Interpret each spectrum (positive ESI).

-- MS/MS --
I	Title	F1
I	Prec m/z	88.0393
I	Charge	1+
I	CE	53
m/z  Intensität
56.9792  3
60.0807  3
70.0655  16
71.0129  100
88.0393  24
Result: Ion formula C3H6NO2+; adduct and structure open. RT = 0.5 min.
Peaks:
- 88.0393 precursor
- 71.0129 C3H3O2+ (loss of NH3)

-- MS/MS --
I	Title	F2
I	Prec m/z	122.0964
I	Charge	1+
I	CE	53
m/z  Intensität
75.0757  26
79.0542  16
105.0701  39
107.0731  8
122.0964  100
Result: Ion formula C8H12N+; adduct and structure open. RT = 0.5 min.
Peaks:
- 122.0964 precursor
- 105.0701 C8H9+ (loss of NH3)
- 79.0542 C6H7+ (loss of C2H5N)

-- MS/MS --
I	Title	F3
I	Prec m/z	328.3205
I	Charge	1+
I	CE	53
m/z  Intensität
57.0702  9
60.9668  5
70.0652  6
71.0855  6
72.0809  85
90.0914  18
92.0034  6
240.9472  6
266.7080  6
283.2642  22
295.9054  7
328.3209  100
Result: Ion C20H42NO2+, likely [M+H]+ of C20H41NO2; structure open. Class: Fatty Acyls. RT = 0.5 min.
Peaks:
- 328.3209 precursor
- 283.2642 C18H35O2+ (loss of C2H7N)
- 90.0914 C4H12NO+
- 72.0809 C4H10N+
- 71.0855 C5H11+
- 70.0652 C4H8N+
- 57.0702 C4H9+
Chance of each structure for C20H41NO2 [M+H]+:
- 2-(dimethylamino)ethyl hexadecanoate, CCCCCCCCCCCCCCCC(=O)OCCN(C)C (0.16)
- 1-(dimethylamino)ethyl hexadecanoate, CCCCCCCCCCCCCCCC(=O)OC(C)N(C)C (0.09)
- other (0.75)

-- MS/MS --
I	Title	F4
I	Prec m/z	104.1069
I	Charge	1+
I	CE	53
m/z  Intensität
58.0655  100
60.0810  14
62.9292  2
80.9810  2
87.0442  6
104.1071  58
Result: Ion formula C5H14NO+; adduct and structure open. RT = 0.6 min.
Peaks:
- 104.1071 precursor
- 60.0810 C3H10N+ (loss of C2H4O)
- 58.0655 C3H8N+ (loss of C2H6O)

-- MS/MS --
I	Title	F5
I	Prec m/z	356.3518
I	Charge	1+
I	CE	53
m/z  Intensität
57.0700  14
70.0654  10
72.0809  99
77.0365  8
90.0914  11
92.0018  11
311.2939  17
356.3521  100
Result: Ion C22H46NO2+, likely [M+H]+ of C22H45NO2; structure open. Class: Fatty Acyls. RT = 0.6 min.
Peaks:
- 356.3521 precursor
- 311.2939 C20H39O2+ (loss of C2H7N)
- 90.0914 C4H12NO+
- 72.0809 C4H10N+
- 70.0654 C4H8N+
- 57.0700 C4H9+
Chance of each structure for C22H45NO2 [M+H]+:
- 2-(dimethylamino)ethyl octadecanoate, CCCCCCCCCCCCCCCCCC(=O)OCCN(C)C (0.28)
- 1-(dimethylamino)ethyl octadecanoate, CCCCCCCCCCCCCCCCCC(=O)OC(C)N(C)C (0.04)
- other (0.68)

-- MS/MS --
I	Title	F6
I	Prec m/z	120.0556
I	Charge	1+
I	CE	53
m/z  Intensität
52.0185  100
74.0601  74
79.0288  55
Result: Ion formula C6H6N3+; adduct and structure open. RT = 0.7 min.
Peaks:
- 79.0288 C4H3N2+ (loss of C2H3N)
- 52.0185 C3H2N+ (loss of C3H4N2)

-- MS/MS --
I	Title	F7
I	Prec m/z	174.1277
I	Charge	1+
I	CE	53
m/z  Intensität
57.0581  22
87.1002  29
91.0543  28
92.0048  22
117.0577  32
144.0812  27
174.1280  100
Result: Ion formula C12H16N+; adduct and structure open. RT = 0.7 min.
Peaks:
- 174.1280 precursor
- 144.0812 C10H10N+ (loss of C2H6)
- 117.0577 C8H7N+•
- 91.0543 C7H7+ (loss of C5H9N)

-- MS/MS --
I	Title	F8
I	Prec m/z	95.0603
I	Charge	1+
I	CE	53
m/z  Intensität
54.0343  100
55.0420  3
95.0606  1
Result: Ion formula C5H7N2+; adduct and structure open. RT = 0.8 min.
Peaks:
- 95.0606 precursor
- 54.0343 C3H4N+ (loss of C2H3N)

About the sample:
MS platform: Thermo Q Exactive Orbitrap
Run type: pooled QC
This injection: sample source: Quality Control; chromatography: HILIC; Merck SeQuant ZIC-HILIC (150 x 2.1 mm, 5 µm); material: Duodenum; treatment group: Quality Control
Study: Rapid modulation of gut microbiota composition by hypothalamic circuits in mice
